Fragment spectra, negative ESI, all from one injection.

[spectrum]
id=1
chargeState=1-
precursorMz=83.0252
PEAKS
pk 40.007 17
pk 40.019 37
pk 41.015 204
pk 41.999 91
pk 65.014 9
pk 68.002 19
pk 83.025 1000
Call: Likely formula C3H4N2O ([M-H]-, ion C3H3N2O-). Observed at 20.0 min. Collision energy 77.
Candidates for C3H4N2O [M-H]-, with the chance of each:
N-cyanoacetamide, CC(=O)NC#N: 0.31
other: 0.69
Assigned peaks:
83.025 = C3H3N2O- (precursor)
65.014 = C3HN2-
41.999 = CNO-
40.019 = C2H2N-

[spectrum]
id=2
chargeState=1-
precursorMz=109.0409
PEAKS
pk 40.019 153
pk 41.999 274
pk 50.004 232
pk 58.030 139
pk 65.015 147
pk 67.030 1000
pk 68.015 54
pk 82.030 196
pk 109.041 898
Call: Likely formula C5H6N2O ([M-H]-, ion C5H5N2O-). Observed at 20.0 min. Collision energy 77.
Candidates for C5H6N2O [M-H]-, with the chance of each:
N-[(Z)-2-cyanoethenyl]acetamide, CC(=O)NC=CC#N: 0.30
N-(1-cyanoethenyl)acetamide, C=C(C#N)NC(C)=O: 0.08
other: 0.62
Assigned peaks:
109.041 = C5H5N2O- (precursor)
82.030 = C4H4NO-
68.015 = C3H2NO-
67.030 = C3H3N2-
65.015 = C3HN2-
50.004 = C3N-
41.999 = CNO-
40.019 = C2H2N-

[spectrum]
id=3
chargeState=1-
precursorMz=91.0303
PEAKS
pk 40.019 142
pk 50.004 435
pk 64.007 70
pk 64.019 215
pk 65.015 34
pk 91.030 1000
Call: Ion formula C5H3N2-; adduct and structure open. Observed at 20.0 min. Collision energy 77.
Assigned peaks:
91.030 = C5H3N2- (precursor)
65.015 = C3HN2-
64.019 = C4H2N-
64.007 = C3N2-•
50.004 = C3N-

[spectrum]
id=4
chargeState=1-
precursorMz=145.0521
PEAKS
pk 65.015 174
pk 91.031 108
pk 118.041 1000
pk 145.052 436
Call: Likely formula C7H6N4 ([M-H]-, ion C7H5N4-). Observed at 20.0 min. Collision energy 77.
Assigned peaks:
145.052 = C7H5N4- (precursor)
118.041 = C6H4N3-
91.031 = C5H3N2-
65.015 = C3HN2-

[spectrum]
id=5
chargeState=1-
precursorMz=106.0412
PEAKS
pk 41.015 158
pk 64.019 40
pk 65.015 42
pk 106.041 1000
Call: Ion formula C5H4N3-; adduct and structure open. Observed at 20.0 min. Collision energy 77.
Assigned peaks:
106.041 = C5H4N3- (precursor)
65.015 = C3HN2-
64.019 = C4H2N-

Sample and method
MS platform: Thermo Orbitrap Exploris 240
Preparation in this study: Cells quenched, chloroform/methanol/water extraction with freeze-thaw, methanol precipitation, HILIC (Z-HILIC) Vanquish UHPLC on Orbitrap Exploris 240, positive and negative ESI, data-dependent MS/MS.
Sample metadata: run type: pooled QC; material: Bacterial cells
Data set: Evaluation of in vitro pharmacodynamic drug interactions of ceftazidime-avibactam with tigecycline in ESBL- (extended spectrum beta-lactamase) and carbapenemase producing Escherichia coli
